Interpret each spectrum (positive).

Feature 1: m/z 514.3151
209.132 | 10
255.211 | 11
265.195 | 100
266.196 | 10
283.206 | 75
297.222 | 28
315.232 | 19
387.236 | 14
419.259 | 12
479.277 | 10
Likely formula C30H40O6 ([M+NH4]+, ion C30H44NO6+). (p = 0.98). Retention time: 8.0 min.
Fragment ions: 209.132 C16H17+ | 265.195 C20H25+ | 266.196 C12H28NO5+ | 315.232 C21H31O2+ | 387.236 C23H33NO4+• | 479.277 C30H39O5+

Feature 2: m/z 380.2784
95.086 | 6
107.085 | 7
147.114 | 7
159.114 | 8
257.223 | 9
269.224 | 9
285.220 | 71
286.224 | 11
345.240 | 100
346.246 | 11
Likely formula C22H34O4 ([M+NH4]+, ion C22H38NO4+). (p = 0.99). Retention time: 7.9 min.
Structure candidates for C22H34O4 [M+NH4]+, most likely first: 0.30 Annosquamosin A (terpene), CC(=O)OCC1(O)CC23CCC4C(C)(C=O)CCCC4(C)C2CCC1C3 | 0.06 CC(=O)OC1CCC2(C)C(CCC3C2CCC2(C)C(C=O)CCC32O)C1 | 0.05 Linearol, C=C1CC23CC1CCC2C1(C)CCC(O)C(C)(COC(C)=O)C1CC3O | 0.04 CC(=O)OCC1(O)CC23CCC1CC2C1(C)CCCC(C)(C=O)C1CC3 | 0.55 something else
Fragment ions: 107.085 C8H11+ | 257.223 C19H29+ | 269.224 C20H29+ | 285.220 C20H29O+ | 345.240 C22H33O3+

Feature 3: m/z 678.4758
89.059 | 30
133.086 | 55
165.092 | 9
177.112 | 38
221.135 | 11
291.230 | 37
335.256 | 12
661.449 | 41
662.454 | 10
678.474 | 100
Likely formula C35H64O11 ([M+NH4]+, ion C35H68NO11+). (p = 0.75). Retention time: 8.2 min.
Structure candidates for C35H64O11 [M+NH4]+, most likely first: 0.27 CCCCCCCCCc1ccc(OCCOCCOCCOCCOCCOCCOCCOCCOCCOCCO)cc1 | 0.16 CCCCCCC(C)(C)c1ccc(OCCOCCOCCOCCOCCOCCOCCOCCOCCOCCO)cc1 | 0.04 CC(C)CC(C)CC(C)c1ccc(OCCOCCOCCOCCOCCOCCOCCOCCOCCOCCO)cc1 | 0.53 something else
Fragment ions: 89.059 C4H9O2+ | 177.112 C8H17O4+ | 291.230 C19H31O2+ | 335.256 C21H35O3+ | 661.449 C35H65O11+ | 678.474 precursor

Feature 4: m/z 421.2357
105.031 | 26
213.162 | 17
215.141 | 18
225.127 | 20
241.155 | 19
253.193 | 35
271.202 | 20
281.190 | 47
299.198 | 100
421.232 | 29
Ion formula C27H33O4+; adduct and structure open. Class: Prenol lipids. (p = 0.99). Retention time: 7.9 min.
Fragment ions: 213.162 C16H21+ | 215.141 C15H19O+ | 225.127 C16H17O+ | 253.193 C19H25+ | 281.190 C20H25O+ | 299.198 C20H27O2+ | 421.232 precursor

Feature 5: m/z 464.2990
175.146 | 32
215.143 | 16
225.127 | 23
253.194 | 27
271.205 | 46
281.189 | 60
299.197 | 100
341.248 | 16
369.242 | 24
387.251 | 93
Likely formula C26H38O6 ([M+NH4]+, ion C26H42NO6+). Class: Prenol lipids. (p = 0.99). Retention time: 8.0 min.
Structure candidates for C26H38O6 [M+NH4]+, most likely first: 0.06 CC(=O)OC12CC(C)C(OC(=O)C(C)C)C1C1OC1(C)CCC1C(C=C(C)C2=O)C1(C)C | 0.05 CCCC(=O)OC1C(C)CC2(OC(C)=O)C(=O)C(C)=CC3C(CCC4(C)OC4C12)C3(C)C (in silico) | 0.89 something else
Fragment ions: 175.146 C13H19+ | 225.127 C16H17O+ | 253.194 C19H25+ | 271.205 C19H27O+ | 299.197 C20H27O2+ | 341.248 C23H33O2+ | 369.242 C24H33O3+ | 387.251 C24H35O4+

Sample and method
Organism: Euphorbia lathyris
MS platform: Maxis II q-TOF
Preparation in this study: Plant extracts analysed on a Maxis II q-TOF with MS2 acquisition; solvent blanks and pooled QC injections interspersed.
Data set: Various plant parts
